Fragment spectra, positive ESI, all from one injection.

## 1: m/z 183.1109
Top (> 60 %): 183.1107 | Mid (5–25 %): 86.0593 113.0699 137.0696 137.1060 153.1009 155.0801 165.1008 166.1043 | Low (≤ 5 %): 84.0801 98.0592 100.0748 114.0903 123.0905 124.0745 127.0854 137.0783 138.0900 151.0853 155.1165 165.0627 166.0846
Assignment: The ion is C9H15N2O2+. It comes off at 25 s.
Assigned peaks: m/z 84.0801 C5H10N+ loss of C4H5NO2; m/z 86.0593 C4H8NO+ loss of C5H7NO; m/z 98.0592 C5H8NO+ loss of C4H7NO; m/z 100.0748 C5H10NO+ loss of C4H5NO; m/z 113.0699 C5H9N2O+ loss of C4H6O; m/z 114.0903 C6H12NO+ loss of C3H3NO; m/z 123.0905 C7H11N2+ loss of C2H4O2; m/z 124.0745 C7H10NO+ loss of C2H5NO; m/z 127.0854 C6H11N2O+ loss of C3H4O; m/z 137.0696 C7H9N2O+ loss of C2H6O; m/z 137.1060 C8H13N2+ loss of CH2O2; m/z 138.0900 C8H12NO+ loss of CH3NO; m/z 151.0853 C8H11N2O+ loss of CH4O; m/z 153.1009 C8H13N2O+ loss of CH2O; m/z 155.0801 C7H11N2O2+ loss of C2H4; m/z 155.1165 C8H15N2O+ loss of CO; m/z 165.1008 C9H13N2O+ loss of H2O; m/z 166.0846 C9H12NO2+ loss of NH3; m/z 183.1107 C9H15N2O2+ (precursor)

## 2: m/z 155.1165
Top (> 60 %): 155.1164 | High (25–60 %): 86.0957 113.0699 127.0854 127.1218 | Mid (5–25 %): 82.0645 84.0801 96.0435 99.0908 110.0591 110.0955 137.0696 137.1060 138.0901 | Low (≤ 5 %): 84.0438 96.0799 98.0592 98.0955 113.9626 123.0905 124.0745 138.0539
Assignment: The ion is C8H15N2O+. It comes off at 32 s.
Assigned peaks: m/z 82.0645 C5H8N+ loss of C3H7NO; m/z 84.0438 C4H6NO+ loss of C4H9N; m/z 84.0801 C5H10N+ loss of C3H5NO; m/z 86.0957 C5H12N+ loss of C3H3NO; m/z 96.0435 C5H6NO+ loss of C3H9N; m/z 96.0799 C6H10N+ loss of C2H5NO; m/z 98.0592 C5H8NO+ loss of C3H7N; m/z 98.0955 C6H12N+ loss of C2H3NO; m/z 99.0908 C5H11N2+ loss of C3H4O; m/z 110.0591 C6H8NO+ loss of C2H7N; m/z 110.0955 C7H12N+ loss of CH3NO; m/z 113.0699 C5H9N2O+ loss of C3H6; m/z 123.0905 C7H11N2+ loss of CH4O; m/z 124.0745 C7H10NO+ loss of CH5N; m/z 127.0854 C6H11N2O+ loss of C2H4; m/z 127.1218 C7H15N2+ loss of CO; m/z 137.1060 C8H13N2+ loss of H2O; m/z 138.0901 C8H12NO+ loss of NH3; m/z 155.1164 C8H15N2O+ (precursor)

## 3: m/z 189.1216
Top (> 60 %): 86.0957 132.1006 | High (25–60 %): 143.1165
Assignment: Ion C8H17N2O3+, likely [M+H]+ of C8H16N2O3; structure open. Class: Carboxylic acids and derivatives. It comes off at 37 s.
Ranked candidates for C8H16N2O3 [M+H]+: Gly-Ile, CCC(C)C(NC(=O)CN)C(=O)O, p=16%; Gly-Leu, CC(C)CC(NC(=O)CN)C(=O)O, p=12%; other, p=72%
Assigned peaks: m/z 86.0957 C5H12N+ loss of C3H5NO3; m/z 132.1006 C6H14NO2+ loss of C2H3NO; m/z 143.1165 C7H15N2O+ loss of CH2O2

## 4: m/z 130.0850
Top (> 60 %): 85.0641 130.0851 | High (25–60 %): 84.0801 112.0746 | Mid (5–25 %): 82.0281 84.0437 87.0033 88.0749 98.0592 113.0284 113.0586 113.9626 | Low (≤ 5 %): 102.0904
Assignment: Ion C6H12NO2+, likely [M+H]+ of C6H11NO2; structure open. It comes off at 43 s.
Assigned peaks: m/z 82.0281 C4H4NO+ loss of C2H8O; m/z 84.0437 C4H6NO+ loss of C2H6O; m/z 84.0801 C5H10N+ loss of CH2O2; m/z 85.0641 C5H9O+ loss of CH3NO; m/z 88.0749 C4H10NO+ loss of C2H2O; m/z 98.0592 C5H8NO+ loss of CH4O; m/z 102.0904 C5H12NO+ loss of CO; m/z 112.0746 C6H10NO+ loss of H2O; m/z 113.0586 C6H9O2+ loss of NH3; m/z 130.0851 C6H12NO2+ (precursor)

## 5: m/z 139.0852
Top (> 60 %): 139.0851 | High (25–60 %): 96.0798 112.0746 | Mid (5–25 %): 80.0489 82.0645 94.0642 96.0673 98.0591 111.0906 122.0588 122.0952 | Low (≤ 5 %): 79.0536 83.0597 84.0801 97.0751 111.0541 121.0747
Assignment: The ion is C7H11N2O+. It comes off at 45 s.
Assigned peaks: m/z 79.0536 C6H7+ loss of CH4N2O; m/z 80.0489 C5H6N+ loss of C2H5NO; m/z 82.0645 C5H8N+ loss of C2H3NO; m/z 83.0597 C4H7N2+ loss of C3H4O; m/z 84.0801 C5H10N+ loss of C2HNO; m/z 94.0642 C6H8N+ loss of CH3NO; m/z 96.0798 C6H10N+ loss of HNCO; m/z 97.0751 C5H9N2+ loss of C2H2O; m/z 98.0591 C5H8NO+ loss of C2H3N; m/z 111.0541 C5H7N2O+ loss of C2H4; m/z 111.0906 C6H11N2+ loss of CO; m/z 112.0746 C6H10NO+ loss of HCN; m/z 121.0747 C7H9N2+ loss of H2O; m/z 122.0588 C7H8NO+ loss of NH3; m/z 139.0851 C7H11N2O+ (precursor)

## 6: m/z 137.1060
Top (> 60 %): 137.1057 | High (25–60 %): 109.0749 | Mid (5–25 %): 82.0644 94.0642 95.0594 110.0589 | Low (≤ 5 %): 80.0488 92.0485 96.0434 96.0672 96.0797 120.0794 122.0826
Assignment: The ion is C8H13N2+. It comes off at 46 s.
Assigned peaks: m/z 80.0488 C5H6N+ loss of C3H7N; m/z 82.0644 C5H8N+ loss of C3H5N; m/z 92.0485 C6H6N+ loss of C2H7N; m/z 94.0642 C6H8N+ loss of C2H5N; m/z 95.0594 C5H7N2+ loss of C3H6; m/z 96.0797 C6H10N+ loss of C2H3N; m/z 109.0749 C6H9N2+ loss of C2H4; m/z 120.0794 C8H10N+ loss of NH3; m/z 137.1057 C8H13N2+ (precursor)

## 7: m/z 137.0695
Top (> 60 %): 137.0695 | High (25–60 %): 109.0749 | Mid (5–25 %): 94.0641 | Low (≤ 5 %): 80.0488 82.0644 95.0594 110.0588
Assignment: The ion is C7H9N2O+. It comes off at 47 s.
Assigned peaks: m/z 80.0488 C5H6N+ loss of C2H3NO; m/z 82.0644 C5H8N+ loss of C2HNO; m/z 94.0641 C6H8N+ loss of HNCO; m/z 95.0594 C5H7N2+ loss of C2H2O; m/z 109.0749 C6H9N2+ loss of CO; m/z 110.0588 C6H8NO+ loss of HCN; m/z 137.0695 C7H9N2O+ (precursor)

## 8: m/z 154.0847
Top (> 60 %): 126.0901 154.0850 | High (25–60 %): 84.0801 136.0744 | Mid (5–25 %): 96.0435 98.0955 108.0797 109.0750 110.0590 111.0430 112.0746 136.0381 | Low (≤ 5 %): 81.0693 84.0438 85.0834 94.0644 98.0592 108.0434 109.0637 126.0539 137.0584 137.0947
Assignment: The ion is C8H12NO2+. It comes off at 48 s.
Assigned peaks: m/z 81.0693 C6H9+ loss of C2H3NO2; m/z 84.0438 C4H6NO+ loss of C4H6O; m/z 84.0801 C5H10N+ loss of C3H2O2; m/z 94.0644 C6H8N+ loss of C2H4O2; m/z 96.0435 C5H6NO+ loss of C3H6O; m/z 98.0592 C5H8NO+ loss of C3H4O; m/z 98.0955 C6H12N+ loss of C2O2; m/z 108.0434 C6H6NO+ loss of C2H6O; m/z 108.0797 C7H10N+ loss of CH2O2; m/z 109.0637 C7H9O+ loss of CH3NO; m/z 110.0590 C6H8NO+ loss of C2H4O; m/z 111.0430 C6H7O2+ loss of C2H5N; m/z 112.0746 C6H10NO+ loss of C2H2O; m/z 126.0539 C6H8NO2+ loss of C2H4; m/z 126.0901 C7H12NO+ loss of CO; m/z 136.0744 C8H10NO+ loss of H2O; m/z 137.0584 C8H9O2+ loss of NH3; m/z 154.0850 C8H12NO2+ (precursor)

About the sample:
Species: Homo sapiens
Mass spectrometer: Q Exactive
Material: tooth powder
Clinical group: no disease reported
Extract: methanol-water (1:1)
Method: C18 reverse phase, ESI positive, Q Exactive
Project: phase2 1000 teeth
Tags: Teeth, Stains
